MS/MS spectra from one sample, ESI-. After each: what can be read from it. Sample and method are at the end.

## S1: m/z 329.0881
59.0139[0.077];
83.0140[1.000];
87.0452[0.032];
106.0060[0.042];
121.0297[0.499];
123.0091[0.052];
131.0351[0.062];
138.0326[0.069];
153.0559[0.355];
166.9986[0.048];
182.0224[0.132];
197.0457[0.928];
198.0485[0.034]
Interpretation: C14H17O9-; most likely C14H18O9 as [M-H]-. No structure assigned. Estimated probability 0.98. Collision energy 27.5.
Peaks:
  59.0139: C2H3O2-
  83.0140: C4H3O2-
  121.0297: C7H5O2-
  131.0351: C5H7O4- (loss of C9H10O5)
  153.0559: C8H9O3- (loss of C6H8O6)
  182.0224: C8H6O5-•
  197.0457: C9H9O5- (loss of C5H8O4)
Ranked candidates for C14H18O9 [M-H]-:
  COc1cc(C(=O)OCC2(O)COC(O)C2O)cc(OC)c1O (in silico): 0.11
  not listed: 0.89

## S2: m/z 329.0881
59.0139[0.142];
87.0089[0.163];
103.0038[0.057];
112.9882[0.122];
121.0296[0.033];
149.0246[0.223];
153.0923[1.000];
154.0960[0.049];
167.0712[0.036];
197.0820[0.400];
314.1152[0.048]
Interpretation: C14H17O9-; most likely C14H18O9 as [M-H]-. No structure assigned. Estimated probability 0.97. Collision energy 27.5.
Peaks:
  59.0139: C2H3O2-
  87.0089: C3H3O3-
  103.0038: C3H3O4-
  112.9882: C4HO4-
  149.0246: C8H5O3- (loss of C6H12O6)
  153.0923: C9H13O2- (loss of C5H4O7)
  197.0820: C10H13O4- (loss of C4H4O5)

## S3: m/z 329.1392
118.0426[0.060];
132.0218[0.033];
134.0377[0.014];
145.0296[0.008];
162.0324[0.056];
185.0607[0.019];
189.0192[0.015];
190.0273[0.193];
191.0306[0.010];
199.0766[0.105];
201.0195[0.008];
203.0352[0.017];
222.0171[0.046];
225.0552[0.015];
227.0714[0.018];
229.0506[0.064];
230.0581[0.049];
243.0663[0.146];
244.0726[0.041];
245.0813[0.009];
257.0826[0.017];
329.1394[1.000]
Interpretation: C19H21O5-; most likely C19H22O5 as [M-H]-. No structure assigned. Estimated probability 0.99. Collision energy 27.5.
Peaks:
  118.0426: C8H6O-•
  145.0296: C9H5O2- (loss of C10H16O3)
  162.0324: C9H6O3-•
  185.0607: C12H9O2- (loss of C7H12O3)
  190.0273: C10H6O4-•
  199.0766: C13H11O2- (loss of C6H10O3)
  203.0352: C11H7O4- (loss of C8H14O)
  225.0552: C14H9O3- (loss of C5H12O2)
  227.0714: C14H11O3- (loss of C5H10O2)
  229.0506: C13H9O4- (loss of C6H12O)
  230.0581: C13H10O4-•
  243.0663: C14H11O4- (loss of C5H10O)
  245.0813: C14H13O4- (loss of C5H8O)
  257.0826: C15H13O4- (loss of C4H8O)
  329.1394: precursor

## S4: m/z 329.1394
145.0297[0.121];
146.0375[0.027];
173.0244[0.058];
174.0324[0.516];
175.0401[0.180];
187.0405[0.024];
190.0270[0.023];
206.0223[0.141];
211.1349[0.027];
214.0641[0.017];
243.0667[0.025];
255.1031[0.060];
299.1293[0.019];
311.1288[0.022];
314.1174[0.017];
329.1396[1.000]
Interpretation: Ion formula C19H21O5-; adduct and structure open. Estimated probability 1.00. Collision energy 27.5.
Peaks:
  145.0297: C9H5O2- (loss of C10H16O3)
  174.0324: C10H6O3-•
  175.0401: C10H7O3- (loss of C9H14O2)
  187.0405: C11H7O3- (loss of C8H14O2)
  206.0223: C10H6O5-•
  243.0667: C14H11O4- (loss of C5H10O)
  255.1031: C16H15O3- (loss of C3H6O2)
  311.1288: C19H19O4- (loss of H2O)
  329.1396: precursor

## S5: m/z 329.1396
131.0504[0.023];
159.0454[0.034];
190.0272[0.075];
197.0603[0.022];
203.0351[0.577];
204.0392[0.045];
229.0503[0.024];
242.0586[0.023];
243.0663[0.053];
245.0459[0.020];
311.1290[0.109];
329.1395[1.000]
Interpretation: C19H21O5-; most likely C19H22O5 as [M-H]-. No structure assigned. Estimated probability 0.99. Collision energy 27.5.
Peaks:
  159.0454: C10H7O2- (loss of C9H14O3)
  190.0272: C10H6O4-•
  203.0351: C11H7O4- (loss of C8H14O)
  229.0503: C13H9O4- (loss of C6H12O)
  243.0663: C14H11O4- (loss of C5H10O)
  311.1290: C19H19O4- (loss of H2O)
  329.1395: precursor

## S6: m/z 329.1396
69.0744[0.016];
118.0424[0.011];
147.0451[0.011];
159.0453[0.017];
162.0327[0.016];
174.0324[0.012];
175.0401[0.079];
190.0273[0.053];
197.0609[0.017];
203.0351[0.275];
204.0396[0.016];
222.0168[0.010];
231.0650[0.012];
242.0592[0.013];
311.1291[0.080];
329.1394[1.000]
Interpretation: C19H21O5-; most likely C19H22O5 as [M-H]-. No structure assigned. Estimated probability 1.00. Collision energy 27.5.
Peaks:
  147.0451: C9H7O2- (loss of C10H14O3)
  159.0453: C10H7O2- (loss of C9H14O3)
  175.0401: C10H7O3- (loss of C9H14O2)
  190.0273: C10H6O4-•
  197.0609: C13H9O2- (loss of C6H12O3)
  203.0351: C11H7O4- (loss of C8H14O)
  311.1291: C19H19O4- (loss of H2O)
  329.1394: precursor

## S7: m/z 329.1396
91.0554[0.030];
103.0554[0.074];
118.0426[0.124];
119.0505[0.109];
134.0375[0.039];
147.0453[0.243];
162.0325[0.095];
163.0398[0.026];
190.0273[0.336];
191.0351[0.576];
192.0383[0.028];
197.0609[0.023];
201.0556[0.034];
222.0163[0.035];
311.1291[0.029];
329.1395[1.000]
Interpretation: C19H21O5-; most likely C19H22O5 as [M-H]-. No structure assigned. Estimated probability 0.99. Collision energy 27.5.
Peaks:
  91.0554: C7H7-
  103.0554: C8H7-
  118.0426: C8H6O-•
  119.0505: C8H7O-
  147.0453: C9H7O2- (loss of C10H14O3)
  162.0325: C9H6O3-•
  163.0398: C9H7O3- (loss of C10H14O2)
  190.0273: C10H6O4-•
  191.0351: C10H7O4- (loss of C9H14O)
  201.0556: C12H9O3- (loss of C7H12O2)
  311.1291: C19H19O4- (loss of H2O)
  329.1395: precursor

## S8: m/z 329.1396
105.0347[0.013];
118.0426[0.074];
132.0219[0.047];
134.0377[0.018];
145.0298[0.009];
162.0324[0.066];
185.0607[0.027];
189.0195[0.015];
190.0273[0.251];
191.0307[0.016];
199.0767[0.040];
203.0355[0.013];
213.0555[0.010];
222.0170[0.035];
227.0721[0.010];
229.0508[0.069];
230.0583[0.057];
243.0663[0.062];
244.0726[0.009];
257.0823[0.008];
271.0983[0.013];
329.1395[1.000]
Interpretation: C19H21O5-; most likely C19H22O5 as [M-H]-. No structure assigned. Estimated probability 0.99. Collision energy 27.5.
Peaks:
  105.0347: C7H5O-
  118.0426: C8H6O-•
  162.0324: C9H6O3-•
  185.0607: C12H9O2- (loss of C7H12O3)
  190.0273: C10H6O4-•
  199.0767: C13H11O2- (loss of C6H10O3)
  203.0355: C11H7O4- (loss of C8H14O)
  229.0508: C13H9O4- (loss of C6H12O)
  230.0583: C13H10O4-•
  243.0663: C14H11O4- (loss of C5H10O)
  271.0983: C16H15O4- (loss of C3H6O)
  329.1395: precursor

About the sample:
Species named by the depositors: Clematis chinensis
MS platform: Q Exactive
Dataset: Reference metabolome of Clematis chinensis, several tissues, redundant spectra removed
